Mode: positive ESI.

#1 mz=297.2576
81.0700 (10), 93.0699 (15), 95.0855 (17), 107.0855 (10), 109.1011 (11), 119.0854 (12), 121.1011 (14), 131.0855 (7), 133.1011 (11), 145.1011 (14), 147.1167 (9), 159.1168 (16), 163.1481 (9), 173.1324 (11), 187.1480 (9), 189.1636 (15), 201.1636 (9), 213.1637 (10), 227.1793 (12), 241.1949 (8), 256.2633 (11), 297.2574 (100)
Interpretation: The ion is C22H33+. RT 7.7 min.
Fragment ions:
- 81.0700 = C6H9+
- 93.0699 = C7H9+
- 95.0855 = C7H11+
- 107.0855 = C8H11+
- 109.1011 = C8H13+
- 119.0854 = C9H11+
- 131.0855 = C10H11+
- 145.1011 = C11H13+
- 147.1167 = C11H15+
- 159.1168 = C12H15+
- 163.1481 = C12H19+
- 173.1324 = C13H17+
- 187.1480 = C14H19+
- 189.1636 = C14H21+
- 201.1636 = C15H21+ (C7H12 lost)
- 213.1637 = C16H21+ (C6H12 lost)
- 227.1793 = C17H23+ (C5H10 lost)
- 241.1949 = C18H25+ (C4H8 lost)
- 297.2574 = C22H33+ precursor

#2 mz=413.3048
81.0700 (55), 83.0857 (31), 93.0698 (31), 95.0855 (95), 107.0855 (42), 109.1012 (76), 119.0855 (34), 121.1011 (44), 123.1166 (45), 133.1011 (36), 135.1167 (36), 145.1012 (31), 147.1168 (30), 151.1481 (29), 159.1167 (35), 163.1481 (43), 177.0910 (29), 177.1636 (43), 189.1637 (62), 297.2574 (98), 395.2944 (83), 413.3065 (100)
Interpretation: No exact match. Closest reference: Obeticholic acid, CCC1C(O)C2C3CCC(C(C)CCC(=O)O)C3(C)CCC2C2(C)CCC(O)CC12 ([M+H-2H2O]+ 385.3101), shifted by +27.9949 (+CO). That gives C27H41O3+. The link is tentative. RT 7.7 min.
Fragment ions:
- 81.0700 = C6H9+
- 83.0857 = C6H11+
- 93.0698 = C7H9+
- 95.0855 = C7H11+
- 107.0855 = C8H11+
- 109.1012 = C8H13+
- 119.0855 = C9H11+
- 145.1012 = C11H13+
- 147.1168 = C11H15+
- 159.1167 = C12H15+
- 163.1481 = C12H19+
- 177.0910 = C11H13O2+
- 177.1636 = C13H21+
- 189.1637 = C14H21+
- 413.3065 = C27H41O3+ precursor

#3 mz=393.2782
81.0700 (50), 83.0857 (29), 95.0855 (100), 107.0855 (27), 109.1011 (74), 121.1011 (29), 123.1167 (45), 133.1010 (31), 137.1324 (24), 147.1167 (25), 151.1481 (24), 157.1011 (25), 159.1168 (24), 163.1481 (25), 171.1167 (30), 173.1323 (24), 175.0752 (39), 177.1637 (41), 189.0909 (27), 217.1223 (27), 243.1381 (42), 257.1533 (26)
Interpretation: The ion is C27H37O2+. RT 7.7 min.
Fragment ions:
- 81.0700 = C6H9+
- 83.0857 = C6H11+
- 95.0855 = C7H11+
- 107.0855 = C8H11+
- 109.1011 = C8H13+
- 137.1324 = C10H17+
- 147.1167 = C11H15+
- 151.1481 = C11H19+
- 157.1011 = C12H13+
- 159.1168 = C12H15+
- 163.1481 = C12H19+
- 171.1167 = C13H15+
- 173.1323 = C13H17+
- 175.0752 = C11H11O2+
- 177.1637 = C13H21+
- 189.0909 = C12H13O2+
- 217.1223 = C14H17O2+
- 243.1381 = C16H19O2+
- 257.1533 = C17H21O2+

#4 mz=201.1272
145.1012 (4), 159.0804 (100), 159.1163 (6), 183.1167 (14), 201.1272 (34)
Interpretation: The ion is C14H17O+. RT 7.7 min.
Fragment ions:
- 159.0804 = C11H11O+ (C3H6 lost)
- 159.1163 = C12H15+ (C2H2O lost)
- 183.1167 = C14H15+ (H2O lost)
- 201.1272 = C14H17O+ precursor

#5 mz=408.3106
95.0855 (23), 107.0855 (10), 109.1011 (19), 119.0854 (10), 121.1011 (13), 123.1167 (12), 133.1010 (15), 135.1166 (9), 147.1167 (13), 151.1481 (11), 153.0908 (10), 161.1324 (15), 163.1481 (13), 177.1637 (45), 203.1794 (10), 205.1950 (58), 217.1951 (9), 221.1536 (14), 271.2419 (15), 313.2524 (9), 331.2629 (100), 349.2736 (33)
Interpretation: Likely formula C24H38O4 ([M+NH4]+, ion C24H42NO4+). RT 7.7 min.
Fragment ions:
- 95.0855 = C7H11+
- 107.0855 = C8H11+
- 109.1011 = C8H13+
- 119.0854 = C9H11+
- 147.1167 = C11H15+
- 151.1481 = C11H19+
- 153.0908 = C9H13O2+
- 161.1324 = C12H17+
- 163.1481 = C12H19+
- 177.1637 = C13H21+
- 203.1794 = C15H23+
- 205.1950 = C15H25+
- 217.1951 = C16H25+
- 221.1536 = C14H21O2+
- 271.2419 = C20H31+
- 313.2524 = C22H33O+ (C2H9NO3 lost)
- 331.2629 = C22H35O2+ (C2H7NO2 lost)
- 349.2736 = C22H37O3+ (C2H5NO lost)

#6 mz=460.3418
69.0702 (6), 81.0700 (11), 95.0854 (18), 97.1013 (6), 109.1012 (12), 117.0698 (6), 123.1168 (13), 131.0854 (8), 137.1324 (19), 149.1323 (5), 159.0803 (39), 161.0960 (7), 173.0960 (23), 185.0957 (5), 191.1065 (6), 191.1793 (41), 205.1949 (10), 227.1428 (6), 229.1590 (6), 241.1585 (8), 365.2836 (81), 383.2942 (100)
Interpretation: The ion is C28H46NO4+. RT 7.8 min.
Fragment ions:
- 69.0702 = C5H9+
- 81.0700 = C6H9+
- 95.0854 = C7H11+
- 97.1013 = C7H13+
- 109.1012 = C8H13+
- 117.0698 = C9H9+
- 131.0854 = C10H11+
- 137.1324 = C10H17+
- 149.1323 = C11H17+
- 159.0803 = C11H11O+
- 161.0960 = C11H13O+
- 173.0960 = C12H13O+
- 185.0957 = C13H13O+
- 191.1065 = C12H15O2+
- 191.1793 = C14H23+
- 205.1949 = C15H25+
- 227.1428 = C16H19O+
- 229.1590 = C16H21O+
- 241.1585 = C17H21O+
- 365.2836 = C26H37O+ (C2H9NO3 lost)
- 383.2942 = C26H39O2+ (C2H7NO2 lost)

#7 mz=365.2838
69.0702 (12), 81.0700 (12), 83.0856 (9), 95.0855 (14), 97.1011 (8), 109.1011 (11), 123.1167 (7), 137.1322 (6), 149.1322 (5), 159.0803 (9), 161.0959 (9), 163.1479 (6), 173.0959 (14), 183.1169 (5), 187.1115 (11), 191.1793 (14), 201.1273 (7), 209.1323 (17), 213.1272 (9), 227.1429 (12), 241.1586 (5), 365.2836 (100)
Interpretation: Ion formula probably C26H37O+. May be an in-source fragment. RT 7.8 min.
Fragment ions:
- 69.0702 = C5H9+
- 81.0700 = C6H9+
- 83.0856 = C6H11+
- 95.0855 = C7H11+
- 97.1011 = C7H13+
- 109.1011 = C8H13+
- 137.1322 = C10H17+
- 149.1322 = C11H17+
- 159.0803 = C11H11O+
- 161.0959 = C11H13O+
- 163.1479 = C12H19+
- 173.0959 = C12H13O+
- 183.1169 = C14H15+
- 187.1115 = C13H15O+
- 191.1793 = C14H23+
- 201.1273 = C14H17O+
- 209.1323 = C16H17+
- 213.1272 = C15H17O+
- 227.1429 = C16H19O+
- 241.1586 = C17H21O+
- 365.2836 = C26H37O+ precursor

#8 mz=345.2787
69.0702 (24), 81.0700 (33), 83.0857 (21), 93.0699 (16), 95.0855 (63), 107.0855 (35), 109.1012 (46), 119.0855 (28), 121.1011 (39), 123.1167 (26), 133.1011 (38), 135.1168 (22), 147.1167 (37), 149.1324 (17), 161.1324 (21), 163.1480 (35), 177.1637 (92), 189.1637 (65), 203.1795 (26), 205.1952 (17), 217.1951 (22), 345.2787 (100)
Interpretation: The ion is C23H37O2+. RT 7.8 min.
Fragment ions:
- 69.0702 = C5H9+
- 81.0700 = C6H9+
- 83.0857 = C6H11+
- 93.0699 = C7H9+
- 95.0855 = C7H11+
- 107.0855 = C8H11+
- 109.1012 = C8H13+
- 119.0855 = C9H11+
- 147.1167 = C11H15+
- 149.1324 = C11H17+
- 161.1324 = C12H17+
- 163.1480 = C12H19+
- 177.1637 = C13H21+
- 189.1637 = C14H21+
- 203.1795 = C15H23+
- 205.1952 = C15H25+
- 217.1951 = C16H25+
- 345.2787 = C23H37O2+ precursor

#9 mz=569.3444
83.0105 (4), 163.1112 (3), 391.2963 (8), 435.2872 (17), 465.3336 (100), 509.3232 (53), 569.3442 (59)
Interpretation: Likely formula C32H50O7 ([M+Na]+, ion C32H50NaO7+). RT 7.8 min.
Fragment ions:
- 83.0105 = C2H4NaO2+
- 391.2963 = C26H40NaO+
- 435.2872 = C27H40NaO3+
- 465.3336 = C29H46NaO3+
- 509.3232 = C30H46NaO5+ (C2H4O2 lost)
- 569.3442 = C32H50NaO7+ precursor

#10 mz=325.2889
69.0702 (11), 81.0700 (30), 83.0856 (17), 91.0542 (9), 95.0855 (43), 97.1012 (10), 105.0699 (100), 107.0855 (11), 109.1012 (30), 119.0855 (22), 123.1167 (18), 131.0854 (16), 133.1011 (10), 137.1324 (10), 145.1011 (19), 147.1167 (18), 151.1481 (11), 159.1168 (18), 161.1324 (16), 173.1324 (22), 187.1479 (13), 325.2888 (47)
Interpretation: The ion is C24H37+. RT 7.8 min.
Fragment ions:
- 69.0702 = C5H9+
- 81.0700 = C6H9+
- 83.0856 = C6H11+
- 91.0542 = C7H7+
- 95.0855 = C7H11+
- 97.1012 = C7H13+
- 105.0699 = C8H9+
- 107.0855 = C8H11+
- 109.1012 = C8H13+
- 119.0855 = C9H11+
- 131.0854 = C10H11+
- 137.1324 = C10H17+
- 145.1011 = C11H13+
- 147.1167 = C11H15+
- 151.1481 = C11H19+
- 159.1168 = C12H15+
- 161.1324 = C12H17+
- 173.1324 = C13H17+
- 187.1479 = C14H19+
- 325.2888 = C24H37+ precursor

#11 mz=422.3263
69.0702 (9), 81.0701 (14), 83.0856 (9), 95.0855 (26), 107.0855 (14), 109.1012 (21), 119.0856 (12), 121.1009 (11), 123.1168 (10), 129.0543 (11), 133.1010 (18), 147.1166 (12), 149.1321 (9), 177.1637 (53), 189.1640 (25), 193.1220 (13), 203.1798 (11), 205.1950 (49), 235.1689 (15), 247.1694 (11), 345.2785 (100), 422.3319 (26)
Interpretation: The ion is C25H44NO4+. RT 7.8 min.
Fragment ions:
- 69.0702 = C5H9+
- 81.0701 = C6H9+
- 83.0856 = C6H11+
- 95.0855 = C7H11+
- 107.0855 = C8H11+
- 109.1012 = C8H13+
- 119.0856 = C9H11+
- 129.0543 = C6H9O3+
- 147.1166 = C11H15+
- 149.1321 = C11H17+
- 177.1637 = C13H21+
- 189.1640 = C14H21+
- 193.1220 = C12H17O2+
- 203.1798 = C15H23+
- 205.1950 = C15H25+
- 235.1689 = C15H23O2+
- 247.1694 = C16H23O2+
- 345.2785 = C23H37O2+ (C2H7NO2 lost)

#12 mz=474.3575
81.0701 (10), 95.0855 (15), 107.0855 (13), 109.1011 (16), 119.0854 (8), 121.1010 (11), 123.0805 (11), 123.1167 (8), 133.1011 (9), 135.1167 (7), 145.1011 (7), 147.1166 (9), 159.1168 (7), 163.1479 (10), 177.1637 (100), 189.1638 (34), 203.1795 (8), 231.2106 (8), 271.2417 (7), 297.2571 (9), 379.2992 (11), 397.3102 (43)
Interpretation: The ion is C29H48NO4+. RT 7.8 min.
Fragment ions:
- 81.0701 = C6H9+
- 95.0855 = C7H11+
- 107.0855 = C8H11+
- 109.1011 = C8H13+
- 119.0854 = C9H11+
- 123.0805 = C8H11O+
- 145.1011 = C11H13+
- 147.1166 = C11H15+
- 159.1168 = C12H15+
- 163.1479 = C12H19+
- 177.1637 = C13H21+
- 189.1638 = C14H21+
- 203.1795 = C15H23+
- 231.2106 = C17H27+
- 271.2417 = C20H31+
- 297.2571 = C22H33+
- 379.2992 = C27H39O+ (C2H9NO3 lost)
- 397.3102 = C27H41O2+ (C2H7NO2 lost)

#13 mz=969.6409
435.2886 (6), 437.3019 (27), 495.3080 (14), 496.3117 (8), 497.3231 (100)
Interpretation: Unknown. RT 7.8 min.

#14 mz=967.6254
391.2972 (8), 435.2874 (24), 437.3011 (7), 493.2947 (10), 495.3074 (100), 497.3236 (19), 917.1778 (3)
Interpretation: Unassigned. RT 7.8 min.

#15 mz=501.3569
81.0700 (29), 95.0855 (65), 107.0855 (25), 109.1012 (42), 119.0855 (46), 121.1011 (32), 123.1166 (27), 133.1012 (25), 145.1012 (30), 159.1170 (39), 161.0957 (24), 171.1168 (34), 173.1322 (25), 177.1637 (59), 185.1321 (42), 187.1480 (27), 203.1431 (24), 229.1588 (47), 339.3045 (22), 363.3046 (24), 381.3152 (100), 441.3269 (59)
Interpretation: The ion is C31H49O5+. RT 7.8 min.
Fragment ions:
- 81.0700 = C6H9+
- 95.0855 = C7H11+
- 107.0855 = C8H11+
- 109.1012 = C8H13+
- 119.0855 = C9H11+
- 145.1012 = C11H13+
- 159.1170 = C12H15+
- 161.0957 = C11H13O+
- 171.1168 = C13H15+
- 173.1322 = C13H17+
- 177.1637 = C13H21+
- 185.1321 = C14H17+
- 187.1480 = C14H19+
- 203.1431 = C14H19O+
- 229.1588 = C16H21O+
- 339.3045 = C25H39+
- 363.3046 = C27H39+
- 381.3152 = C27H41O+

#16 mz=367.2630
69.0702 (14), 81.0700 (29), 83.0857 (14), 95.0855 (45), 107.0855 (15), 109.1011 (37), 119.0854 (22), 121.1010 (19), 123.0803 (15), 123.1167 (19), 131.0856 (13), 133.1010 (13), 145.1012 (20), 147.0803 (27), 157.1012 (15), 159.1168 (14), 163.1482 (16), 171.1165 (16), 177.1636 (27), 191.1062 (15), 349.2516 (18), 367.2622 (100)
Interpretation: Ion formula probably C25H35O2+. RT 7.8 min.
Fragment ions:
- 69.0702 = C5H9+
- 81.0700 = C6H9+
- 83.0857 = C6H11+
- 95.0855 = C7H11+
- 107.0855 = C8H11+
- 109.1011 = C8H13+
- 119.0854 = C9H11+
- 123.0803 = C8H11O+
- 131.0856 = C10H11+
- 145.1012 = C11H13+
- 147.0803 = C10H11O+
- 157.1012 = C12H13+
- 159.1168 = C12H15+
- 163.1482 = C12H19+
- 171.1165 = C13H15+
- 177.1636 = C13H21+
- 191.1062 = C12H15O2+
- 349.2516 = C25H33O+ (H2O lost)
- 367.2622 = C25H35O2+ precursor

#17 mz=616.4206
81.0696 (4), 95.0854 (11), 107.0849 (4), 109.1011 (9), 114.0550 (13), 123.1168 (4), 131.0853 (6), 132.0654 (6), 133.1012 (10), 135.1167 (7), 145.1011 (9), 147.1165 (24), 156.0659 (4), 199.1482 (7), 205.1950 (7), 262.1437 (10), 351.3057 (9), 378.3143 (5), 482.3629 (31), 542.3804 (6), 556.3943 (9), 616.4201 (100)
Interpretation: The ion is C36H58NO7+. RT 7.9 min.
Fragment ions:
- 81.0696 = C6H9+
- 95.0854 = C7H11+
- 107.0849 = C8H11+
- 109.1011 = C8H13+
- 114.0550 = C5H8NO2+
- 131.0853 = C10H11+
- 132.0654 = C5H10NO3+
- 145.1011 = C11H13+
- 147.1165 = C11H15+
- 156.0659 = C7H10NO3+
- 199.1482 = C15H19+
- 205.1950 = C15H25+
- 262.1437 = C15H20NO3+
- 378.3143 = C27H40N+
- 482.3629 = C31H48NO3+
- 616.4201 = C36H58NO7+ precursor

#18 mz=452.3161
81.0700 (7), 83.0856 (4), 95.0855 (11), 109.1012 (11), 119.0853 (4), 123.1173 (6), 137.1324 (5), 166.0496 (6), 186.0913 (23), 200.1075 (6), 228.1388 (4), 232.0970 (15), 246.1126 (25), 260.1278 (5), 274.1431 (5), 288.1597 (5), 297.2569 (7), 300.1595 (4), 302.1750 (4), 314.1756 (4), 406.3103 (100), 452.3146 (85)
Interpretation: The ion is C29H42NO3+. RT 7.9 min.
Fragment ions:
- 81.0700 = C6H9+
- 83.0856 = C6H11+
- 95.0855 = C7H11+
- 109.1012 = C8H13+
- 119.0853 = C9H11+
- 137.1324 = C10H17+
- 166.0496 = C8H8NO3+
- 186.0913 = C12H12NO+
- 200.1075 = C13H14NO+
- 232.0970 = C13H14NO3+
- 246.1126 = C14H16NO3+
- 260.1278 = C15H18NO3+
- 274.1431 = C16H20NO3+
- 288.1597 = C17H22NO3+
- 297.2569 = C22H33+
- 406.3103 = C28H40NO+ (CH2O2 lost)
- 452.3146 = C29H42NO3+ precursor

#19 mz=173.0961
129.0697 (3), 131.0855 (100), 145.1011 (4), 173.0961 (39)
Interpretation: The ion is C12H13O+. RT 7.9 min.
Fragment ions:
- 131.0855 = C10H11+ (C2H2O lost)
- 145.1011 = C11H13+ (CO lost)
- 173.0961 = C12H13O+ precursor

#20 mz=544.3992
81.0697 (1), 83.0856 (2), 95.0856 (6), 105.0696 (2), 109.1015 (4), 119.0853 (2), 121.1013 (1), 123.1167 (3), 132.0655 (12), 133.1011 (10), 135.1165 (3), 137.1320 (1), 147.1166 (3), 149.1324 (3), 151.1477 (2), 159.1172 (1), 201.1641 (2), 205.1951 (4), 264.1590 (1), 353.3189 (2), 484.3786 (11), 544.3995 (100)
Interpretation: The ion is C33H54NO5+. RT 7.9 min.
Fragment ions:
- 81.0697 = C6H9+
- 83.0856 = C6H11+
- 95.0856 = C7H11+
- 105.0696 = C8H9+
- 109.1015 = C8H13+
- 119.0853 = C9H11+
- 132.0655 = C5H10NO3+
- 137.1320 = C10H17+
- 147.1166 = C11H15+
- 149.1324 = C11H17+
- 151.1477 = C11H19+
- 159.1172 = C12H15+
- 201.1641 = C15H21+
- 205.1951 = C15H25+
- 264.1590 = C15H22NO3+
- 484.3786 = C31H50NO3+ (C2H4O2 lost)
- 544.3995 = C33H54NO5+ precursor

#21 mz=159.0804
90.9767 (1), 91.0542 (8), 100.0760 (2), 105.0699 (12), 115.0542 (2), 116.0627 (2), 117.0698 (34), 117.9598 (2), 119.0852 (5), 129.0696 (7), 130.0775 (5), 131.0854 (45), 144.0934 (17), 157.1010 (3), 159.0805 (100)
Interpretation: The ion is C11H11O+. RT 7.9 min.
Fragment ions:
- 91.0542 = C7H7+ (C4H4O lost)
- 105.0699 = C8H9+ (C3H2O lost)
- 115.0542 = C9H7+ (C2H4O lost)
- 117.0698 = C9H9+ (C2H2O lost)
- 129.0696 = C10H9+ (CH2O lost)
- 130.0775 = C10H10+•
- 131.0854 = C10H11+ (CO lost)
- 159.0805 = C11H11O+ precursor

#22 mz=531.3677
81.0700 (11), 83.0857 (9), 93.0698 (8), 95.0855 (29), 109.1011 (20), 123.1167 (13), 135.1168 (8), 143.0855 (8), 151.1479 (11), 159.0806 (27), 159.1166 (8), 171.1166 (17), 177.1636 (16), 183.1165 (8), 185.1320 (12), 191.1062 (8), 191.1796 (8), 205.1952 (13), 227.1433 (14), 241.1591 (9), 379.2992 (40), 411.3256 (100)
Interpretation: The ion is C32H51O6+. RT 7.9 min.
Fragment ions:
- 81.0700 = C6H9+
- 83.0857 = C6H11+
- 93.0698 = C7H9+
- 95.0855 = C7H11+
- 109.1011 = C8H13+
- 143.0855 = C11H11+
- 151.1479 = C11H19+
- 159.0806 = C11H11O+
- 159.1166 = C12H15+
- 171.1166 = C13H15+
- 177.1636 = C13H21+
- 183.1165 = C14H15+
- 185.1320 = C14H17+
- 191.1062 = C12H15O2+
- 191.1796 = C14H23+
- 205.1952 = C15H25+
- 227.1433 = C16H19O+
- 241.1591 = C17H21O+
- 379.2992 = C27H39O+
- 411.3256 = C28H43O2+

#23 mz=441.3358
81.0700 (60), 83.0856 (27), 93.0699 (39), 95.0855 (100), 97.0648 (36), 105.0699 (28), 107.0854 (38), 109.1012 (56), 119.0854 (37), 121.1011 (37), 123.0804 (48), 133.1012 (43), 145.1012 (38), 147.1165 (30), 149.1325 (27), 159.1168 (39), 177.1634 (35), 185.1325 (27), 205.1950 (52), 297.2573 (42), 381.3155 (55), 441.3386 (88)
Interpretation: The ion is C29H45O3+. RT 7.9 min.
Fragment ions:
- 81.0700 = C6H9+
- 83.0856 = C6H11+
- 93.0699 = C7H9+
- 95.0855 = C7H11+
- 97.0648 = C6H9O+
- 105.0699 = C8H9+
- 107.0854 = C8H11+
- 109.1012 = C8H13+
- 119.0854 = C9H11+
- 123.0804 = C8H11O+
- 145.1012 = C11H13+
- 147.1165 = C11H15+
- 149.1325 = C11H17+
- 159.1168 = C12H15+
- 177.1634 = C13H21+
- 185.1325 = C14H17+
- 205.1950 = C15H25+
- 297.2573 = C22H33+
- 381.3155 = C27H41O+ (C2H4O2 lost)
- 441.3386 = C29H45O3+ precursor

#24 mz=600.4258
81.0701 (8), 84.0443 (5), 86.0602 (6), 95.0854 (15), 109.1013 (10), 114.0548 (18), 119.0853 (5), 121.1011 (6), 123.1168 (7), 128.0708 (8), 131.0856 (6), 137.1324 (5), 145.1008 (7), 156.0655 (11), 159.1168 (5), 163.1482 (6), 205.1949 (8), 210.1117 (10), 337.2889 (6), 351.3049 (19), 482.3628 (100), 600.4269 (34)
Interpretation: The ion is C36H58NO6+. RT 7.9 min.
Fragment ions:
- 81.0701 = C6H9+
- 84.0443 = C4H6NO+
- 86.0602 = C4H8NO+
- 95.0854 = C7H11+
- 109.1013 = C8H13+
- 114.0548 = C5H8NO2+
- 119.0853 = C9H11+
- 128.0708 = C6H10NO2+
- 131.0856 = C10H11+
- 137.1324 = C10H17+
- 145.1008 = C11H13+
- 156.0655 = C7H10NO3+
- 159.1168 = C12H15+
- 163.1482 = C12H19+
- 205.1949 = C15H25+
- 210.1117 = C11H16NO3+
- 337.2889 = C25H37+
- 351.3049 = C26H39+
- 482.3628 = C31H48NO3+
- 600.4269 = C36H58NO6+ precursor

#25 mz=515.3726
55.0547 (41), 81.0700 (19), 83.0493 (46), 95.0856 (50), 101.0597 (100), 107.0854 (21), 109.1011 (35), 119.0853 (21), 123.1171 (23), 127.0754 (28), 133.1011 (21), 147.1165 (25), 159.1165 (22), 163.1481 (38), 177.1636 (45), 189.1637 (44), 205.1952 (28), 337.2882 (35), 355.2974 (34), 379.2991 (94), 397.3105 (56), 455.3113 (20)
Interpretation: The ion is C32H51O5+. RT 8.0 min.
Fragment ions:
- 55.0547 = C4H7+
- 81.0700 = C6H9+
- 83.0493 = C5H7O+
- 95.0856 = C7H11+
- 101.0597 = C5H9O2+
- 107.0854 = C8H11+
- 109.1011 = C8H13+
- 119.0853 = C9H11+
- 127.0754 = C7H11O2+
- 147.1165 = C11H15+
- 159.1165 = C12H15+
- 163.1481 = C12H19+
- 177.1636 = C13H21+
- 189.1637 = C14H21+
- 205.1952 = C15H25+
- 337.2882 = C25H37+
- 379.2991 = C27H39O+
- 397.3105 = C27H41O2+

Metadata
Source given for the study: environmental samples
MS platform: Q Exactive
Method: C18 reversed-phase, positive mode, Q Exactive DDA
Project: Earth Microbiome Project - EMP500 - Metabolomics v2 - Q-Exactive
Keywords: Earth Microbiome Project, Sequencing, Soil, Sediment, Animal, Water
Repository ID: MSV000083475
